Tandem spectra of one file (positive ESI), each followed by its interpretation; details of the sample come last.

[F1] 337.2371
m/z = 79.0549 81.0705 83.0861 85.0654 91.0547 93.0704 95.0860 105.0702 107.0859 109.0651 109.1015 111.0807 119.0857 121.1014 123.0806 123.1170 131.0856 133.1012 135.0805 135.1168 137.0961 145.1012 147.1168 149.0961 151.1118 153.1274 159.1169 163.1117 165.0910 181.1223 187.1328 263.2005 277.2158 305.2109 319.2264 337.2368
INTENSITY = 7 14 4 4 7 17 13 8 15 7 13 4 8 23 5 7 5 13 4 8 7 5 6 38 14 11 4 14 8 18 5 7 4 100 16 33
assignment = [C6H7+] [C6H9+] - - [C7H7+] [C7H9+] [C7H11+] [C8H9+] [C8H11+] [C7H9O+] [C8H13+] - [C9H11+] - - [C9H15+] - - - [C10H15+] [C9H13O+] - [C11H15+] [C10H13O+] [C10H15O+] [C10H17O+] [C12H15+] [C11H15O+] [C10H13O2+] [C11H17O2+] [C10H19O3+] [C17H27O2+ (C3H6O2 lost)] - [C19H29O3+ (CH4O lost)] [C20H31O3+ (H2O lost)] [C20H33O4+ (precursor)]
Composition C20H33O4+; not identified further. (p = 1.00). Eluted at 10.3 min.

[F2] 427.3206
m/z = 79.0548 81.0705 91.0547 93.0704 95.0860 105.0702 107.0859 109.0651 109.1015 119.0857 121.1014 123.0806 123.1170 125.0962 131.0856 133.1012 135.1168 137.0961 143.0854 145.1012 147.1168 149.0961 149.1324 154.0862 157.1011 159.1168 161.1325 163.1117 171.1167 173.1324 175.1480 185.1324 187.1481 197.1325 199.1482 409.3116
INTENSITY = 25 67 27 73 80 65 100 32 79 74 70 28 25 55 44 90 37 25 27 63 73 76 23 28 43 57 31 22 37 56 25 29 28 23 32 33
assignment = [C6H7+] [C6H9+] [C7H7+] [C7H9+] [C7H11+] [C8H9+] [C8H11+] [C7H9O+] [C8H13+] [C9H11+] - - [C9H15+] [C8H13O+] - - [C10H15+] [C9H13O+] [C11H11+] - [C11H15+] [C10H13O+] [C11H17+] - [C12H13+] [C12H15+] [C12H17+] [C11H15O+] [C13H15+] [C13H17+] [C13H19+] [C14H17+] [C14H19+] [C15H17+] [C15H19+] [C28H41O2+ (H2O lost)]
Composition C28H43O3+; not identified further. (p = 1.00). Eluted at 10.4 min.

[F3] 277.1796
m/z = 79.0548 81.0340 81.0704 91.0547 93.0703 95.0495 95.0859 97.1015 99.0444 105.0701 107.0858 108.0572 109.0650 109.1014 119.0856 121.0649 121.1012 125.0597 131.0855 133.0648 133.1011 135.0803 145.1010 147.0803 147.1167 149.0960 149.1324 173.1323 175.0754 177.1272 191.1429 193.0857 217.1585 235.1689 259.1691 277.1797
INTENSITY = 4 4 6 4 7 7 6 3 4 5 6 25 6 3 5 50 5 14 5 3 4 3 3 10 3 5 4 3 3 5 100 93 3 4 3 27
assignment = [C6H7+] - [C6H9+] [C7H7+] [C7H9+] [C6H7O+] [C7H11+] - - [C8H9+] [C8H11+] [C7H8O+•] [C7H9O+] - [C9H11+] [C8H9O+] - [C7H9O2+] - - - - - [C10H11O+] - [C10H13O+] [C11H17+] - - [C12H17O+] [C13H19O+ (C4H6O2 lost)] [C11H13O3+ (C6H12 lost)] - - - [C17H25O3+ (precursor)]
Composition C17H25O3+; not identified further. (p = 0.99). Eluted at 10.4 min.

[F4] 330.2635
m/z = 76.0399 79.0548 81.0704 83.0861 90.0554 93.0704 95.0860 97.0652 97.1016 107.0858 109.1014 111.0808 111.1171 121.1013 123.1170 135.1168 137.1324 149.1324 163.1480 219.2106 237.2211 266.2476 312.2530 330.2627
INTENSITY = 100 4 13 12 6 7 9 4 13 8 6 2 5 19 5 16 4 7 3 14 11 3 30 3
assignment = [C2H6NO2+] [C6H7+] [C6H9+] [C6H11+] - [C7H9+] [C7H11+] [C6H9O+] [C7H13+] [C8H11+] [C8H13+] [C7H11O+] [C8H15+] - [C9H15+] [C10H15+] [C10H17+] [C11H17+] [C12H19+] [C16H27+] [C16H29O+ (C2H7NO3 lost)] [C17H32NO+ (CH2O2 + H2O lost)] [C18H34NO3+ (H2O lost)] [C18H36NO4+ (precursor)]
C18H35NO4, seen as [M+H]+. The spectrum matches 3-hydroxyhexadecanoyl glycine, CCCCCCCCCCCCCC(O)CC(=O)NCC(=O)O (MSI level 2). Chain, branch and double-bond positions are not determined. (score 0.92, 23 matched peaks). Eluted at 10.4 min.

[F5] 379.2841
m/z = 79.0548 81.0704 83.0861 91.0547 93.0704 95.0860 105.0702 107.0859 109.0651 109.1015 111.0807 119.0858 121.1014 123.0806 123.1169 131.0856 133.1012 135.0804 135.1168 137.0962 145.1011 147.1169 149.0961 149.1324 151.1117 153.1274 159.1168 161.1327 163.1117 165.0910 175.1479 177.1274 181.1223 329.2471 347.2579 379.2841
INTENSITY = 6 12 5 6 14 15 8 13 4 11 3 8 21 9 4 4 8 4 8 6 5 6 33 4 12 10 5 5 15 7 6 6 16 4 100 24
assignment = [C6H7+] [C6H9+] [C6H11+] [C7H7+] [C7H9+] [C7H11+] [C8H9+] [C8H11+] [C7H9O+] [C8H13+] - [C9H11+] - - - - - - [C10H15+] [C9H13O+] - [C11H15+] [C10H13O+] - [C10H15O+] [C10H17O+] [C12H15+] [C12H17+] [C11H15O+] [C10H13O2+] [C13H19+] [C12H17O+] [C11H17O2+] [C22H33O2+ (CH6O2 lost)] [C22H35O3+ (CH4O lost)] [C23H39O4+ (precursor)]
Composition C23H39O4+; not identified further. (p = 0.99). Eluted at 10.4 min.

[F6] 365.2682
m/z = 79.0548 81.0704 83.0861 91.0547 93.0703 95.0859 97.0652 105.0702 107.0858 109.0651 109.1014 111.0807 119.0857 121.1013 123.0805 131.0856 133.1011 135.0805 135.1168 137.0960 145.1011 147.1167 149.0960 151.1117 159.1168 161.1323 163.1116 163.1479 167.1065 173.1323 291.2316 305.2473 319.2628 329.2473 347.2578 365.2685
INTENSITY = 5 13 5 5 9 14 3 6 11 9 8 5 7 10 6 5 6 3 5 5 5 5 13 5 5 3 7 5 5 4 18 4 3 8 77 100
assignment = [C6H7+] [C6H9+] [C6H11+] [C7H7+] [C7H9+] [C7H11+] [C6H9O+] [C8H9+] [C8H11+] [C7H9O+] [C8H13+] [C7H11O+] [C9H11+] - - - - [C9H11O+] [C10H15+] [C9H13O+] - [C11H15+] [C10H13O+] [C10H15O+] [C12H15+] [C12H17+] [C11H15O+] [C12H19+] [C10H15O2+] [C13H17+] [C19H31O2+ (C3H6O2 lost)] [C20H33O2+ (C2H4O2 lost)] [C21H35O2+ (CH2O2 lost)] [C22H33O2+ (2 H2O lost)] [C22H35O3+ (H2O lost)] [C22H37O4+ (precursor)]
C22H37O4+; most likely C22H36O4 as [M+H]+. No structure assigned. (p = 0.73). Eluted at 10.4 min.

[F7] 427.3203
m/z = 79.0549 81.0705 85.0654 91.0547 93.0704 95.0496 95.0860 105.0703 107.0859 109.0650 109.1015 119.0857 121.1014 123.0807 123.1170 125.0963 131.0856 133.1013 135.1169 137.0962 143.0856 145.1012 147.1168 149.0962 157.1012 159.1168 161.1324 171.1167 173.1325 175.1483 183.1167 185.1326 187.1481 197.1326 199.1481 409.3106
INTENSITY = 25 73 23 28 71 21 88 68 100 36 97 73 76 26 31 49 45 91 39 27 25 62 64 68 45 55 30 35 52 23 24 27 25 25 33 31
assignment = [C6H7+] [C6H9+] [C5H9O+] [C7H7+] [C7H9+] [C6H7O+] [C7H11+] [C8H9+] [C8H11+] [C7H9O+] [C8H13+] [C9H11+] - - [C9H15+] [C8H13O+] - - [C10H15+] [C9H13O+] [C11H11+] - [C11H15+] [C10H13O+] [C12H13+] [C12H15+] [C12H17+] [C13H15+] [C13H17+] [C13H19+] [C14H15+] [C14H17+] [C14H19+] [C15H17+] [C15H19+] [C28H41O2+ (H2O lost)]
Composition C28H43O3+; not identified further. (p = 1.00). Eluted at 10.5 min.

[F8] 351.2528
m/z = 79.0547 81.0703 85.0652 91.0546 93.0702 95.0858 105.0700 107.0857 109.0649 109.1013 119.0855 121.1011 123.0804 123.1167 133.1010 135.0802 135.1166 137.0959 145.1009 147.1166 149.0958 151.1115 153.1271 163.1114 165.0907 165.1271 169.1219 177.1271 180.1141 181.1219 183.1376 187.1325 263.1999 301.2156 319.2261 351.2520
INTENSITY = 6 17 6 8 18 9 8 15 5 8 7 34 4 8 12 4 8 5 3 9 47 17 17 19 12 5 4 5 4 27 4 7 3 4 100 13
assignment = [C6H7+] [C6H9+] [C5H9O+] [C7H7+] [C7H9+] [C7H11+] [C8H9+] [C8H11+] [C7H9O+] [C8H13+] [C9H11+] - - [C9H15+] - [C9H11O+] [C10H15+] [C9H13O+] - [C11H15+] [C10H13O+] [C10H15O+] [C10H17O+] [C11H15O+] [C10H13O2+] [C11H17O+] [C10H17O2+] [C12H17O+] - [C11H17O2+] - [C10H19O3+] - - [C20H31O3+ (CH4O lost)] [C21H35O4+ (precursor)]
Composition C21H35O4+; not identified further. (p = 1.00). Eluted at 10.5 min.

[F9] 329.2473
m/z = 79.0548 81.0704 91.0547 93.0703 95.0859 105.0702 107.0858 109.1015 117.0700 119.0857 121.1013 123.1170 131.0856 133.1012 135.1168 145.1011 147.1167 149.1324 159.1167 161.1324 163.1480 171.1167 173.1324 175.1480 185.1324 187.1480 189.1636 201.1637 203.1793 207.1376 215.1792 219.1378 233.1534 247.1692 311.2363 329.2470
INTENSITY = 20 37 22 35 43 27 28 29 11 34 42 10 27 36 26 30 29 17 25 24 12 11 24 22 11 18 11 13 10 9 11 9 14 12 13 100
assignment = [C6H7+] [C6H9+] [C7H7+] [C7H9+] [C7H11+] [C8H9+] [C8H11+] [C8H13+] [C9H9+] [C9H11+] - [C9H15+] - - [C10H15+] - [C11H15+] [C11H17+] [C12H15+] [C12H17+] [C12H19+] [C13H15+] [C13H17+] [C13H19+] [C14H17+] [C14H19+] [C14H21+] [C15H21+] [C15H23+] [C13H19O2+] [C16H23+] [C14H19O2+] [C15H21O2+ (C7H12 lost)] [C16H23O2+ (C6H10 lost)] [C22H31O+ (H2O lost)] [C22H33O2+ (precursor)]
Composition C22H33O2+; not identified further. Likely class: Fatty Acyls. (p = 1.00). Eluted at 10.5 min.

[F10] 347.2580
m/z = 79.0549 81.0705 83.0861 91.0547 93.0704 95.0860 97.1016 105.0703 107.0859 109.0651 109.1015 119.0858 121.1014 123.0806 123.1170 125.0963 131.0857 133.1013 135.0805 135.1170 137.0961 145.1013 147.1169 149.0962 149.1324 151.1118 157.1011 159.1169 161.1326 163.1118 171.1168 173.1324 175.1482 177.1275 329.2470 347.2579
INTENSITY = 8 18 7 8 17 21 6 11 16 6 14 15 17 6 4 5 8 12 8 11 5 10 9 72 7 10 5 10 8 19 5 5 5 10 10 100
assignment = [C6H7+] [C6H9+] [C6H11+] [C7H7+] [C7H9+] [C7H11+] [C7H13+] [C8H9+] [C8H11+] [C7H9O+] [C8H13+] [C9H11+] - - [C9H15+] [C8H13O+] - - [C9H11O+] [C10H15+] [C9H13O+] - [C11H15+] [C10H13O+] [C11H17+] [C10H15O+] - [C12H15+] [C12H17+] [C11H15O+] [C13H15+] [C13H17+] [C13H19+] [C12H17O+] [C22H33O2+ (H2O lost)] [C22H35O3+ (precursor)]
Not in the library, but it fragments like FA 18:4;O offset by +54.0470 = +C4H6. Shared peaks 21, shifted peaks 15. So [M+H]+ of C22H34O3. The link is tentative. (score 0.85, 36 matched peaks). Eluted at 10.5 min.

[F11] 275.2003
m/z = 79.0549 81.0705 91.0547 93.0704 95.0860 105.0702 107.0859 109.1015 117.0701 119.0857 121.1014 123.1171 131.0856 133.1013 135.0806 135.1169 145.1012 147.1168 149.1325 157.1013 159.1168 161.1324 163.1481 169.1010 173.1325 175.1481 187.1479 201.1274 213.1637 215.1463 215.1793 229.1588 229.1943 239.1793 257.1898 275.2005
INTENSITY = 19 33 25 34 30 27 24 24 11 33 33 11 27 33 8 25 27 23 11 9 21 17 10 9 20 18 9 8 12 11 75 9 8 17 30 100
assignment = [C6H7+] [C6H9+] [C7H7+] [C7H9+] [C7H11+] [C8H9+] [C8H11+] [C8H13+] [C9H9+] [C9H11+] - [C9H15+] - - [C9H11O+] [C10H15+] - [C11H15+] [C11H17+] [C12H13+] [C12H15+] [C12H17+] [C12H19+] - [C13H17+] [C13H19+] [C14H19+ (C4H8O2 lost)] [C14H17O+ (C4H10O lost)] [C16H21+ (C2H6O2 lost)] - [C16H23+ (C2H4O2 lost)] [C16H21O+ (C2H6O lost)] - [C18H23+ (2 H2O lost)] [C18H25O+ (H2O lost)] [C18H27O2+ (precursor)]
Composition C18H27O2+; not identified further. (p = 1.00). Eluted at 10.6 min.

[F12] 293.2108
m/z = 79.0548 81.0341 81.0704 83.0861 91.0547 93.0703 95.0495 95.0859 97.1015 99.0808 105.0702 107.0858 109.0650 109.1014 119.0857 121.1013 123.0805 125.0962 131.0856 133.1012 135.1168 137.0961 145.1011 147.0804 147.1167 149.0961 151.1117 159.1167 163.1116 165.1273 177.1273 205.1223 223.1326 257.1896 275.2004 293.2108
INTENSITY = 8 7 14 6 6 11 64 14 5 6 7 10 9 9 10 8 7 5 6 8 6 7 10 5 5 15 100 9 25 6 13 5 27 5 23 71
assignment = [C6H7+] [C5H5O+] [C6H9+] [C6H11+] [C7H7+] [C7H9+] [C6H7O+] [C7H11+] [C7H13+] [C6H11O+] [C8H9+] [C8H11+] [C7H9O+] [C8H13+] [C9H11+] - - [C8H13O+] - - [C10H15+] [C9H13O+] - [C10H11O+] [C11H15+] [C10H13O+] [C10H15O+] [C12H15+] [C11H15O+] [C11H17O+] [C12H17O+] [C13H17O2+ (C5H12O lost)] [C13H19O3+ (C5H10 lost)] [C18H25O+ (2 H2O lost)] [C18H27O2+ (H2O lost)] [C18H29O3+ (precursor)]
Composition C18H29O3+; not identified further. (p = 1.00). Eluted at 10.6 min.

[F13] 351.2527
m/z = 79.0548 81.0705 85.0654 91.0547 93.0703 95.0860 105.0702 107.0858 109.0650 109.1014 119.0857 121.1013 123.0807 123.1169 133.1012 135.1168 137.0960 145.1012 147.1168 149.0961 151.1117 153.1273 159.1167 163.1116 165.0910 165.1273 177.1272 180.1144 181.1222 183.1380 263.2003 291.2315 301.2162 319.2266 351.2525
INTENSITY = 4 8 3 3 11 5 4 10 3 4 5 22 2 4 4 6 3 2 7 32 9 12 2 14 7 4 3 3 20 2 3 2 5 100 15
assignment = - [C6H9+] - - [C7H9+] [C7H11+] [C8H9+] [C8H11+] - - [C9H11+] - - - - [C10H15+] - - [C11H15+] [C10H13O+] [C10H15O+] [C10H17O+] - [C11H15O+] [C10H13O2+] - - - [C11H17O2+] - - - [C20H29O2+ (CH6O2 lost)] [C20H31O3+ (CH4O lost)] [C21H35O4+ (precursor)]
C21H35O4+; most likely C21H34O4 as [M+H]+. No structure assigned. (p = 0.75). Eluted at 10.6 min.

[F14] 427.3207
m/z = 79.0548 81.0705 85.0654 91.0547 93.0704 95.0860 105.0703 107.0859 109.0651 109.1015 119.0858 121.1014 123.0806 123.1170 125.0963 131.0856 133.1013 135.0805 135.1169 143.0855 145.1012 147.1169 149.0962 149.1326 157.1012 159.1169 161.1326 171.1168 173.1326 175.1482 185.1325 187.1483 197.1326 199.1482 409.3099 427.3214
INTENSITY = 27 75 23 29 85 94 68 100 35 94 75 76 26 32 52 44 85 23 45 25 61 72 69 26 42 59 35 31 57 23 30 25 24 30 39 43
assignment = [C6H7+] [C6H9+] [C5H9O+] [C7H7+] [C7H9+] [C7H11+] [C8H9+] [C8H11+] [C7H9O+] [C8H13+] [C9H11+] - - [C9H15+] [C8H13O+] - - [C9H11O+] [C10H15+] [C11H11+] - [C11H15+] [C10H13O+] [C11H17+] [C12H13+] [C12H15+] [C12H17+] [C13H15+] [C13H17+] [C13H19+] [C14H17+] [C14H19+] [C15H17+] [C15H19+] [C28H41O2+ (H2O lost)] [C28H43O3+ (precursor)]
Composition C28H43O3+; not identified further. (p = 1.00). Eluted at 10.6 min.

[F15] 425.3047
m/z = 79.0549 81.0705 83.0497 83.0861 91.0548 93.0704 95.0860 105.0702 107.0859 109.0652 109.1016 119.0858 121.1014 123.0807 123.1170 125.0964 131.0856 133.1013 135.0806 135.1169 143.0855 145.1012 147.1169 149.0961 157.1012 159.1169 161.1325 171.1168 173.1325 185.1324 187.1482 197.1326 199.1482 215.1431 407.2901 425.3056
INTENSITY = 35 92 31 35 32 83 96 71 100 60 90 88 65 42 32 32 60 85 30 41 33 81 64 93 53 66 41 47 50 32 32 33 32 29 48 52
assignment = [C6H7+] [C6H9+] [C5H7O+] [C6H11+] [C7H7+] [C7H9+] [C7H11+] [C8H9+] [C8H11+] [C7H9O+] [C8H13+] [C9H11+] - - [C9H15+] [C8H13O+] - - [C9H11O+] [C10H15+] [C11H11+] - [C11H15+] [C10H13O+] [C12H13+] [C12H15+] [C12H17+] [C13H15+] [C13H17+] [C14H17+] [C14H19+] [C15H17+] [C15H19+] [C15H19O+] - [C28H41O3+ (precursor)]
Composition C28H41O3+; not identified further. (p = 1.00). Eluted at 10.6 min.

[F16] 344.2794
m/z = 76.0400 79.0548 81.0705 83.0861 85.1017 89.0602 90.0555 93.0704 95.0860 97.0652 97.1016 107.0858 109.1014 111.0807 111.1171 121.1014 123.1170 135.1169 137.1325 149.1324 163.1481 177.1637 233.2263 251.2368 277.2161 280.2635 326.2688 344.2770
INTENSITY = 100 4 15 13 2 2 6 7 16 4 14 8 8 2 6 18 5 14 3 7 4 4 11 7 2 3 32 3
assignment = [C2H6NO2+] [C6H7+] [C6H9+] [C6H11+] - - [C3H8NO2+] [C7H9+] [C7H11+] [C6H9O+] [C7H13+] [C8H11+] [C8H13+] - [C8H15+] - [C9H15+] [C10H15+] - [C11H17+] - - [C17H29+] [C17H31O+ (C2H7NO3 lost)] - - [C19H36NO3+ (H2O lost)] [C19H38NO4+ (precursor)]
Composition C19H38NO4+; not identified further. Likely class: Carboxylic acids and derivatives. (p = 1.00). Eluted at 10.6 min.

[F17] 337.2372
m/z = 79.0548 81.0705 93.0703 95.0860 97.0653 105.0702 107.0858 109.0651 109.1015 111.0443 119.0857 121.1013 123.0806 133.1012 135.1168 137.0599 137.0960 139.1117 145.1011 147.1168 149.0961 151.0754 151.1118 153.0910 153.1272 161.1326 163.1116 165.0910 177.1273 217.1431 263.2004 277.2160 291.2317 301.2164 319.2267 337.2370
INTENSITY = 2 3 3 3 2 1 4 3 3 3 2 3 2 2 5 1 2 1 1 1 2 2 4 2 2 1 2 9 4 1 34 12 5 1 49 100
assignment = - [C6H9+] [C7H9+] [C7H11+] - - [C8H11+] [C7H9O+] [C8H13+] [C6H7O2+] - - - - [C10H15+] - - - - - [C10H13O+] - [C10H15O+] [C9H13O2+] - - - [C10H13O2+] [C12H17O+] - [C17H27O2+ (C3H6O2 lost)] [C18H29O2+ (C2H4O2 lost)] [C19H31O2+ (CH2O2 lost)] - [C20H31O3+ (H2O lost)] [C20H33O4+ (precursor)]
Composition C20H33O4+; not identified further. (p = 1.00). Eluted at 10.6 min.

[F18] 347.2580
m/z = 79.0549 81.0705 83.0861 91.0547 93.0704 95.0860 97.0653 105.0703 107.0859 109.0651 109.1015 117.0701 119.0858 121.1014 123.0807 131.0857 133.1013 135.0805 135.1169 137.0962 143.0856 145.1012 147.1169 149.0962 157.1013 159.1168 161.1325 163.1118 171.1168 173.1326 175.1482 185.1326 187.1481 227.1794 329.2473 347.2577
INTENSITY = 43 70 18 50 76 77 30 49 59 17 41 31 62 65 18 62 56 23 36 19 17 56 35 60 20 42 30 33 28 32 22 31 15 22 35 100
assignment = [C6H7+] [C6H9+] [C6H11+] [C7H7+] [C7H9+] [C7H11+] [C6H9O+] [C8H9+] [C8H11+] [C7H9O+] [C8H13+] [C9H9+] [C9H11+] - - - - [C9H11O+] [C10H15+] [C9H13O+] [C11H11+] - [C11H15+] [C10H13O+] [C12H13+] [C12H15+] [C12H17+] [C11H15O+] [C13H15+] [C13H17+] [C13H19+] [C14H17+] [C14H19+] [C17H23+] [C22H33O2+ (H2O lost)] [C22H35O3+ (precursor)]
Composition C22H35O3+; not identified further. (p = 1.00). Eluted at 10.6 min.

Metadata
Source given for the study: environmental samples
Mass spectrometer: Q Exactive
Material: seawater dissolved organic matter
Extract: PPL solid-phase extraction
Method: positive mode
Setting: sea foam
Project: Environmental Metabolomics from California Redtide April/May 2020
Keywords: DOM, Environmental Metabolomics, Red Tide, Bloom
